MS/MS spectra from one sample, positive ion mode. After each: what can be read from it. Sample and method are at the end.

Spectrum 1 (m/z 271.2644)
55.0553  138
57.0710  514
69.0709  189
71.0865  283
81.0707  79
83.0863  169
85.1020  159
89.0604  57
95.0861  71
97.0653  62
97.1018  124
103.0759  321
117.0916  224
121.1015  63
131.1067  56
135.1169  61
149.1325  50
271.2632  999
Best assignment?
Ion C17H35O2+, likely [M+H]+ of C17H34O2; structure open. Likely class: Fatty Acyls. It comes off at 23.2 min.
Chance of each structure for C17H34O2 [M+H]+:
- 38% Methyl hexadecanoate, CCCCCCCCCCCCCCCC(=O)OC
- 62% none of these
Annotated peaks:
- m/z 55.0553 C4H7+
- m/z 57.0710 C4H9+
- m/z 69.0709 C5H9+
- m/z 71.0865 C5H11+
- m/z 81.0707 C6H9+
- m/z 83.0863 C6H11+
- m/z 85.1020 C6H13+
- m/z 95.0861 C7H11+
- m/z 97.0653 C6H9O+
- m/z 97.1018 C7H13+
- m/z 103.0759 C5H11O2+
- m/z 117.0916 C6H13O2+
- m/z 121.1015 C9H13+
- m/z 131.1067 C7H15O2+
- m/z 135.1169 C10H15+
- m/z 149.1325 C11H17+
- m/z 271.2632 C17H35O2+ (precursor)

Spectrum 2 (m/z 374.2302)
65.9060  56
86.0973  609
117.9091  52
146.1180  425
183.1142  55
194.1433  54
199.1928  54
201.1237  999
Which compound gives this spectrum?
Ion C17H32N3O6+, likely [M+H]+ of C17H31N3O6; structure open. Likely class: Polypeptides. It comes off at 23.2 min.
Annotated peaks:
- m/z 86.0973 C5H12N+
- m/z 146.1180 C7H16NO2+
- m/z 183.1142 C9H15N2O2+
- m/z 201.1237 C9H17N2O3+

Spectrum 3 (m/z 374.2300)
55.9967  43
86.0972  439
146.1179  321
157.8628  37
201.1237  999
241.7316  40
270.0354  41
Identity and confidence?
Ion C17H32N3O6+, likely [M+H]+ of C17H31N3O6; structure open. Likely class: Polypeptides. It comes off at 23.2 min.
Annotated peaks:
- m/z 86.0972 C5H12N+
- m/z 146.1179 C7H16NO2+
- m/z 201.1237 C9H17N2O3+

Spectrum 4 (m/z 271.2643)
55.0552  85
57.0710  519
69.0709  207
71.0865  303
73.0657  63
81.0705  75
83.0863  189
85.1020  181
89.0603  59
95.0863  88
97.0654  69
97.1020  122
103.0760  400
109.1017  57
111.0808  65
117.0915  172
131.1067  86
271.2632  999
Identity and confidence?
Ion C17H35O2+, likely [M+H]+ of C17H34O2; structure open. Likely class: Fatty Acyls. It comes off at 23.1 min.
Chance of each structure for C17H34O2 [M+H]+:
- 38% Methyl hexadecanoate, CCCCCCCCCCCCCCCC(=O)OC
- 62% none of these
Annotated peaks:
- m/z 55.0552 C4H7+
- m/z 57.0710 C4H9+
- m/z 69.0709 C5H9+
- m/z 71.0865 C5H11+
- m/z 73.0657 C4H9O+
- m/z 81.0705 C6H9+
- m/z 83.0863 C6H11+
- m/z 85.1020 C6H13+
- m/z 95.0863 C7H11+
- m/z 97.0654 C6H9O+
- m/z 97.1020 C7H13+
- m/z 103.0760 C5H11O2+
- m/z 109.1017 C8H13+
- m/z 111.0808 C7H11O+
- m/z 117.0915 C6H13O2+
- m/z 131.1067 C7H15O2+
- m/z 271.2632 C17H35O2+ (precursor)

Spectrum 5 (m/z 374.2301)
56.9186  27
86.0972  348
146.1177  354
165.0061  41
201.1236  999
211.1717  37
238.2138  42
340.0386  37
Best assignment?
Ion C17H32N3O6+, likely [M+H]+ of C17H31N3O6; structure open. Likely class: Polypeptides. It comes off at 23.1 min.
Annotated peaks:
- m/z 86.0972 C5H12N+
- m/z 146.1177 C7H16NO2+
- m/z 201.1236 C9H17N2O3+

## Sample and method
Species: Streptomyces coelicolor
Acquired on: Diones UltiMate 3000
Preparation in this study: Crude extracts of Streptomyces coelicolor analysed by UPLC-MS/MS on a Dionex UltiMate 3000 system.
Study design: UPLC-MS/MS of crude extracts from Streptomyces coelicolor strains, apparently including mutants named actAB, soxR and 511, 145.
Title: Streptomyces data August 2019
